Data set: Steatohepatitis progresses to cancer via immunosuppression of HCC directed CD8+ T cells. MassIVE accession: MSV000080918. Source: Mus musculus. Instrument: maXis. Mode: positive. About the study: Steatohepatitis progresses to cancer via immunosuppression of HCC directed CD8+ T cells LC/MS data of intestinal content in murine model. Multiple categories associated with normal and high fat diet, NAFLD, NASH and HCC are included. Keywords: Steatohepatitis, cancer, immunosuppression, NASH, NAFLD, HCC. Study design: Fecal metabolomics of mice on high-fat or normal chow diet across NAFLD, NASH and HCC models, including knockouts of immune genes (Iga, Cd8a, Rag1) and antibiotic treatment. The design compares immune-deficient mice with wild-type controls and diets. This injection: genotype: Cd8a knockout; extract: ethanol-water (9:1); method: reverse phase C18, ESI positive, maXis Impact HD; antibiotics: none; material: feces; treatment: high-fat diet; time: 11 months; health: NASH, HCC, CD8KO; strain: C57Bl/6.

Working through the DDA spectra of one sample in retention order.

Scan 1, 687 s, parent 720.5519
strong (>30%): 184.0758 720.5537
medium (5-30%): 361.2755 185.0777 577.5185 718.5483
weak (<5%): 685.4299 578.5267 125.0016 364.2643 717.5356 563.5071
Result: [M+H]+ of PC 31:0, C39H78NO8P (rule-based lipid annotation).
Peaks:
  578.5267 = C33H73NO4P+
  361.2755 = C23H37O3+
  125.0016 = C2H6O4P+

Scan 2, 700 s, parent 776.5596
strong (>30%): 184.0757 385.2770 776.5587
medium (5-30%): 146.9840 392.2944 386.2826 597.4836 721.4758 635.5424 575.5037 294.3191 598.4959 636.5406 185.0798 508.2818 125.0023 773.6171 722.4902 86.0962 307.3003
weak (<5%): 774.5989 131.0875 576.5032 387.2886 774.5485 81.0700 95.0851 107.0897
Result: The ion is C45H79NO7P+. Likely class: Glycerophospholipids. Confidence 1.00.
Peaks:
  776.5587 = C45H79NO7P+ precursor
  635.5424 = C43H71O3+
  576.5032 = C36H66NO4+
  575.5037 = C37H67O4+
  508.2818 = C27H43NO6P+
  385.2770 = C25H37O3+
  307.3003 = C21H39O+
  294.3191 = C20H40N+
  146.9840 = C4H4O4P+
  131.0875 = C10H11+
  86.0962 = C5H12N+

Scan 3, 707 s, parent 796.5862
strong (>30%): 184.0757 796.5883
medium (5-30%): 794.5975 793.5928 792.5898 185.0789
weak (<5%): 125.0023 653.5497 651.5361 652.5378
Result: The ion is C45H83NO8P+. Confidence 0.99.

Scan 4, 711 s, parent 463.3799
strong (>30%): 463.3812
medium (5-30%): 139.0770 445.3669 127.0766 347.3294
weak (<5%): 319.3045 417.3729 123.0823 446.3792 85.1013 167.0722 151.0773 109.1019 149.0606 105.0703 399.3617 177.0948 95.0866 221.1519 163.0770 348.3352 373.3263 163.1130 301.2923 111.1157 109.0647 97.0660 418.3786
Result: The ion is C29H51O4+. Confidence 0.99.
Peaks:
  463.3812 = C29H51O4+ precursor
  445.3669 = C29H49O3+ (loss of H2O)
  417.3729 = C28H49O2+ (loss of CH2O2)
  399.3617 = C28H47O+ (loss of CH2O2 + H2O)
  347.3294 = C24H43O+
  301.2923 = C22H37+
  167.0722 = C9H11O3+
  163.1130 = C11H15O+
  163.0770 = C10H11O2+
  151.0773 = C9H11O2+
  149.0606 = C9H9O2+
  139.0770 = C8H11O2+
  127.0766 = C7H11O2+
  123.0823 = C8H11O+
  109.1019 = C8H13+
  109.0647 = C7H9O+
  105.0703 = C8H9+
  97.0660 = C6H9O+
  95.0866 = C7H11+
  85.1013 = C6H13+

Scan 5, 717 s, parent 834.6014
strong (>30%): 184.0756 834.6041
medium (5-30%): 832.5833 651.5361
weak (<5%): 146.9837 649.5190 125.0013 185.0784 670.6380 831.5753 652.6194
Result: Lipid PC 40:6 (C48H84NO8P, [M+H]+); chains and positions are not fixed. Confidence 0.96.
Peaks:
  834.6041 = C48H85NO8P+ precursor
  146.9837 = C4H4O4P+

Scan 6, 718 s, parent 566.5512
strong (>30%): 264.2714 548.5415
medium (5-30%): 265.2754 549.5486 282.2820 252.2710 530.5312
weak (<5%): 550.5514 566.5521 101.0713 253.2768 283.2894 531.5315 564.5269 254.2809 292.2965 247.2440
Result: Lipid: Cer 18:1;O2/18:0 (C36H71NO3, [M+H]+). Double-bond positions are not determined.
Peaks:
  566.5521 = C36H72NO3+ precursor
  548.5415 = C36H70NO2+ (loss of H2O)
  530.5312 = C36H68NO+ (loss of 2 H2O)
  282.2820 = C18H36NO+
  264.2714 = C18H34N+
  252.2710 = C17H34N+

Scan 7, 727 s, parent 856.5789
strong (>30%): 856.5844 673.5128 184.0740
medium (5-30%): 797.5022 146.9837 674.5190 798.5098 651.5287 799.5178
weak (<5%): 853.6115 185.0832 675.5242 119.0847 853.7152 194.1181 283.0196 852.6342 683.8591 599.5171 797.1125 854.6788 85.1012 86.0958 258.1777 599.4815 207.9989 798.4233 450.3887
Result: The ion is C48H84NNaO8P+. Likely class: Glycerophospholipids. Confidence 0.97.
Peaks:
  856.5844 = C48H84NNaO8P+ precursor
  798.5098 = C44H74NNaO8P+ (loss of C4H10)
  207.9989 = C3H8NNaO6P+
  194.1181 = C11H16NO2+
  185.0832 = C9H13O4+
  86.0958 = C5H12N+
  85.1012 = C6H13+

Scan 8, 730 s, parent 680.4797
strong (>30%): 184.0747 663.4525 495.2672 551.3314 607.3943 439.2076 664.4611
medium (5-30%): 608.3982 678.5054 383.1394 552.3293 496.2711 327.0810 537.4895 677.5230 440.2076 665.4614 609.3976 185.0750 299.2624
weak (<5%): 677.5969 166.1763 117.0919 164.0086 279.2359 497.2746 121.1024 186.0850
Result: The ion is C42H67NO4P+. Confidence 0.91.
Peaks:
  663.4525 = C42H64O4P+ (loss of NH3)
  607.3943 = C38H56O4P+ (loss of C4H11N)
  552.3293 = C33H47NO4P+
  551.3314 = C34H48O4P+
  495.2672 = C30H40O4P+
  439.2076 = C26H32O4P+
  383.1394 = C22H24O4P+
  184.0747 = C5H15NO4P+

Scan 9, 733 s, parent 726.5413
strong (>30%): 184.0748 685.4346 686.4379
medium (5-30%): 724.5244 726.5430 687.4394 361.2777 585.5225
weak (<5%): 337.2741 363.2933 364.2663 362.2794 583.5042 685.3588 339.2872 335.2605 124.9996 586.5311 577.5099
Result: Formula only (level 4): ion C41H77NO7P+; adduct uncertain.
Peaks:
  726.5430 = C41H77NO7P+ precursor
  337.2741 = C21H37O3+

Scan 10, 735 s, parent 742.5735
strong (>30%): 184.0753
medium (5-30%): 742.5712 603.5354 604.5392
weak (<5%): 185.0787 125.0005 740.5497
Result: Lipid: PC O-34:3 (C42H80NO7P, [M+H]+).
Peaks:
  742.5712 = C42H81NO7P+ precursor
  603.5354 = C39H71O4+

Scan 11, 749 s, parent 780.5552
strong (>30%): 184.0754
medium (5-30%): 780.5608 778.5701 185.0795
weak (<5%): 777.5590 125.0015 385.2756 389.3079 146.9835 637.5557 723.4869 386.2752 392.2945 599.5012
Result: Likely formula C44H78NO8P ([M+H]+, ion C44H79NO8P+). Likely class: Glycerophospholipids. Confidence 0.95.
Peaks:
  780.5608 = C44H79NO8P+ precursor
  125.0015 = C2H6O4P+

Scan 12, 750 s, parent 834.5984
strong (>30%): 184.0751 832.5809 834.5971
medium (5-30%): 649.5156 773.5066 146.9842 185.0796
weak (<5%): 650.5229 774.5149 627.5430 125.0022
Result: Lipid PC 40:6 (C48H84NO8P, [M+H]+); chains and positions are not fixed. Confidence 0.94.
Peaks:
  834.5971 = C48H85NO8P+ precursor
  649.5156 = C36H74O7P+
  146.9842 = C4H4O4P+

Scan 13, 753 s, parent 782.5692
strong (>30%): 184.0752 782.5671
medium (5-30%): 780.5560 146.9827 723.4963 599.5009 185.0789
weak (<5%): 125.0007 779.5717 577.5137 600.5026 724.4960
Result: The ion is C42H82NNaO8P+. Confidence 0.97.
Peaks:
  782.5671 = C42H82NNaO8P+ precursor
  723.4963 = C39H73NaO8P+ (loss of C3H9N)
  146.9827 = C2H5NaO4P+

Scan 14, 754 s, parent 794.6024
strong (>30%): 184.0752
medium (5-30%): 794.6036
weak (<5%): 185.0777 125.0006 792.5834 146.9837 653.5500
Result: Likely formula C46H84NO7P ([M+H]+, ion C46H85NO7P+). Likely class: Glycerophospholipids. Confidence 0.94.

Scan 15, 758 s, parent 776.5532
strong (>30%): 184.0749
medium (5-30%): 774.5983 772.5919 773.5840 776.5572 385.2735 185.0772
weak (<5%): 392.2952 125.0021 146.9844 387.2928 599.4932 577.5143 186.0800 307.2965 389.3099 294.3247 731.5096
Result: Likely formula C45H78NO7P ([M+H]+, ion C45H79NO7P+). Likely class: Glycerophospholipids. Confidence 0.91.

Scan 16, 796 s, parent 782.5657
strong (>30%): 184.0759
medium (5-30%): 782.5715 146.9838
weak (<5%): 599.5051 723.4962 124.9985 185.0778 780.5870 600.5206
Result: The ion is C42H82NNaO8P+. Confidence 0.97.
Peaks:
  782.5715 = C42H82NNaO8P+ precursor
  723.4962 = C39H73NaO8P+ (loss of C3H9N)
  184.0759 = C12H10NO+

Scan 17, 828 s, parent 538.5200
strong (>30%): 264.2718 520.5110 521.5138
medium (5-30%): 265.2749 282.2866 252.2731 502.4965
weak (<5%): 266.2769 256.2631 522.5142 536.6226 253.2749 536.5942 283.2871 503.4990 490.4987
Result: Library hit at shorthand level: Cer 18:1;O2/16:0 | C34H67NO3 | [M+H]+.
Peaks:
  520.5110 = C34H66NO2+ (loss of H2O)
  502.4965 = C34H64NO+ (loss of 2 H2O)
  490.4987 = C33H64NO+ (loss of CH4O2)
  264.2718 = C18H34N+
  256.2631 = C16H34NO+

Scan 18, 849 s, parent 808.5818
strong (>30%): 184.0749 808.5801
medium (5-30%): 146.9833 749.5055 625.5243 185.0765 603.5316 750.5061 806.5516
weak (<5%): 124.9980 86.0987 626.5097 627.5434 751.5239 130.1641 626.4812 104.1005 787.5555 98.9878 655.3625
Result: Best formula C44H84NO8P as [M+Na]+; not identified further.
Peaks:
  808.5801 = C44H84NNaO8P+ precursor
  146.9833 = C2H5NaO4P+

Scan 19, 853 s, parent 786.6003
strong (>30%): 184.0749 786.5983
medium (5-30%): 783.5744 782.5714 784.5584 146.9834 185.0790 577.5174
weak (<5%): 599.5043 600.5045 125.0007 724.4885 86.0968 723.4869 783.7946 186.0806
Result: The ion is C44H85NO8P+. Confidence 0.99.
Peaks:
  786.5983 = C44H85NO8P+ precursor
  146.9834 = C4H4O4P+

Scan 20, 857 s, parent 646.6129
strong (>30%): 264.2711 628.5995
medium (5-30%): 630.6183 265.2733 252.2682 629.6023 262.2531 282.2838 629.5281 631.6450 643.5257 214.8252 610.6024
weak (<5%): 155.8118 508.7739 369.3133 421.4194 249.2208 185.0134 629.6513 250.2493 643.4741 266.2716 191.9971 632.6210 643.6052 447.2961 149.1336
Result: Lipid: Cer 18:1;O2/24:2 (C42H79NO3, [M+H]+).
Peaks:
  264.2711 = C18H34N+
  262.2531 = C18H32N+
  252.2682 = C17H34N+
  249.2208 = C17H29O+

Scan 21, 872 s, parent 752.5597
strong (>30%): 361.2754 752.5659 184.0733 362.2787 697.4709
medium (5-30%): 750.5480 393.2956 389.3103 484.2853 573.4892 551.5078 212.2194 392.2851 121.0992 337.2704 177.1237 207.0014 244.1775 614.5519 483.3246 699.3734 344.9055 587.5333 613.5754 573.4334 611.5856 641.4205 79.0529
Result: Ion formula probably C43H79NO7P+. Likely class: Glycerophospholipids. Confidence 0.68.
Peaks:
  752.5659 = C43H79NO7P+ precursor
  614.5519 = C40H72NO3+
  573.4892 = C37H65O4+
  551.5078 = C35H67O4+
  484.2853 = C25H43NO6P+
  483.3246 = C27H48O5P+
  361.2754 = C23H37O3+
  184.0733 = C5H15NO4P+
